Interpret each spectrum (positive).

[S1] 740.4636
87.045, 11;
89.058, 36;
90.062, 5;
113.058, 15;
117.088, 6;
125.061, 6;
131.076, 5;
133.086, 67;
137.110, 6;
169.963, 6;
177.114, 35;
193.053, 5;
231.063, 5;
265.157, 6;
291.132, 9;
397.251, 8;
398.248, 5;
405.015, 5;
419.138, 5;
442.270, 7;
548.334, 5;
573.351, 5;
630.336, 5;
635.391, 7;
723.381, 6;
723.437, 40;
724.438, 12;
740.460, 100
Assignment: HO-PEG16-OH, OCCOCCOCCOCCOCCOCCOCCOCCOCCOCCOCCOCCOCCOCCOCCOCCO; C32H66O17, [M+NH4]+. No standard was run. (p = 0.96). RT 2.3 min.
Peak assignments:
  87.045 C4H7O2+
  125.061 C7H9O2+
  133.086 C6H13O3+ from *CCOCCOCCO
  177.114 C8H17O4+ from *CCOCCOCCOCCO
  231.063 C13H11O4+
  265.157 C19H21O+
  397.251 C29H33O+
  398.248 C28H32NO+
  548.334 C23H50NO13+
  635.391 C28H59O15+ from *OCCOCCOCCOCCOCCOCCOCCOCCOCCOCCOCCOCCOCCOCCO
  723.437 C32H67O17+ (loss of NH3)
  740.460 C32H70NO17+ precursor
Possible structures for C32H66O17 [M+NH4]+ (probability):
  HO-PEG16-OH, OCCOCCOCCOCCOCCOCCOCCOCCOCCOCCOCCOCCOCCOCCOCCOCCO 0.96
  something else 0.04

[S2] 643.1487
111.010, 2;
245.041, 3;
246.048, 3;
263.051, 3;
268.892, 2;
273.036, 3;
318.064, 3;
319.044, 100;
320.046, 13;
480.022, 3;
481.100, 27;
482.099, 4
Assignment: [M+H]+ of C27H30O18: Myricetin 3,3'-digalactoside, O=c1c(OC2OC(CO)C(O)C(O)C2O)c(-c2cc(O)c(O)c(OC3OC(CO)C(O)C(O)C3O)c2)oc2cc(O)cc(O)c12, or an isomer much like it. Likely class: Flavonoids. (p = 0.90). RT 2.0 min.
Peak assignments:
  319.044 C15H11O8+
  481.100 C21H21O13+

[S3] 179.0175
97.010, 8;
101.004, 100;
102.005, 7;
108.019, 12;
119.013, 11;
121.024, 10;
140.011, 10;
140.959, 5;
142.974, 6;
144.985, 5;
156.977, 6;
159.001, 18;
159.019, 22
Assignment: Ion formula C4H12NaO2S2+; adduct and structure open. Another ion of the same compound would help confirm this. (p = 0.95). RT 1.0 min.
Peak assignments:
  101.004 C2H6NaOS+ (loss of C2H6OS)

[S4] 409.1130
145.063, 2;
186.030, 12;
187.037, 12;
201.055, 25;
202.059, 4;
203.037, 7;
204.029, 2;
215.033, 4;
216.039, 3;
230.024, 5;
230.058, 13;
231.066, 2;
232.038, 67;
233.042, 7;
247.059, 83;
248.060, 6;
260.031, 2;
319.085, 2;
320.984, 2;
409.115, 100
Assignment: Likely formula C19H20O10 ([M+H]+, ion C19H21O10+). (p = 0.95). RT 2.1 min.
Peak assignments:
  201.055 C12H9O3+
  215.033 C12H7O4+
  247.059 C13H11O5+
  409.115 C19H21O10+ precursor
Possible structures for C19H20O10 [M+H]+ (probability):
  khelloside, COc1c2ccoc2cc2oc(COC3OC(CO)C(O)C(O)C3O)cc(=O)c12 0.26
  something else 0.74

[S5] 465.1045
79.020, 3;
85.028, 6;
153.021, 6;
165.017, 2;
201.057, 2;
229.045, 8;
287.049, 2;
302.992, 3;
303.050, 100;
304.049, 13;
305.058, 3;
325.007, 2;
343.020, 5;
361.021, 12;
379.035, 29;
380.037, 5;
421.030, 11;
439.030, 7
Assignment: Ion formula C21H21O12+; adduct and structure open. Likely class: Flavonoids. (p = 1.00). RT 2.2 min.
Peak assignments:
  85.028 C4H5O2+
  303.050 C15H11O7+
  361.021 C16H9O10+

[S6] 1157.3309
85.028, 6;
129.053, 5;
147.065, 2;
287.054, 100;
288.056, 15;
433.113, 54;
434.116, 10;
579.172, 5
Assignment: Likely formula C27H30O14 ([2M+H]+, ion C54H61O28+). Another ion of the same compound would help confirm this. (p = 0.91). RT 2.2 min.
Peak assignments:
  85.028 C4H5O2+
  287.054 C15H11O6+
  433.113 C21H21O10+

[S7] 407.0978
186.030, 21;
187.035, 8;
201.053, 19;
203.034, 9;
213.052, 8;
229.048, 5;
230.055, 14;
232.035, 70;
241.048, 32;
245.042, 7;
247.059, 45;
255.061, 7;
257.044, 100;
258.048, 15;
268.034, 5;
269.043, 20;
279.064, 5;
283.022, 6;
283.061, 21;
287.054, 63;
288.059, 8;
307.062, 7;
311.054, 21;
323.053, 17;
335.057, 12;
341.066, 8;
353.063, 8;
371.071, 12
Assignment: Likely formula C19H18O10 ([M+H]+, ion C19H19O10+). Likely class: Benzopyrans. (p = 0.95). RT 2.1 min.
Peak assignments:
  201.053 C12H9O3+
  203.034 C11H7O4+
  229.048 C13H9O4+
  241.048 C14H9O4+
  245.042 C13H9O5+
  247.059 C13H11O5+
  257.044 C14H9O5+
  269.043 C15H9O5+
  279.064 C17H11O4+
  283.061 C16H11O5+
  287.054 C15H11O6+
  307.062 C18H11O5+
  311.054 C17H11O6+ (loss of C2H8O4)
  323.053 C18H11O6+ (loss of CH8O4)
  335.057 C19H11O6+ (loss of H8O4)
  341.066 C18H13O7+ (loss of CH6O3)
  353.063 C19H13O7+ (loss of 3 H2O)

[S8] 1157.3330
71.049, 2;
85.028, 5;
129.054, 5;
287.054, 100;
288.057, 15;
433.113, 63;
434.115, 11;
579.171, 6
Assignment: Likely formula C27H30O14 ([2M+H]+, ion C54H61O28+). Likely class: Flavonoids. Another ion of the same compound would help confirm this. (p = 0.90). RT 2.2 min.
Peak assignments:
  85.028 C4H5O2+
  129.054 C6H9O3+
  287.054 C15H11O6+
  433.113 C21H21O10+

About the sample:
Instrument: Maxis II HD Bruker q-TOF
Preparation in this study: Pooled pure compounds per plate column, analysed by LC-ESI-MS/MS on a Maxis II HD Bruker q-TOF in positive mode with one LC method.
Run type: standard
Data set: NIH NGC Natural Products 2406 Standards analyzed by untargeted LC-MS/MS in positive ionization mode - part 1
Keywords: Natural Products, NIH, Standards, Spectral libraries, Pure compounds
Repository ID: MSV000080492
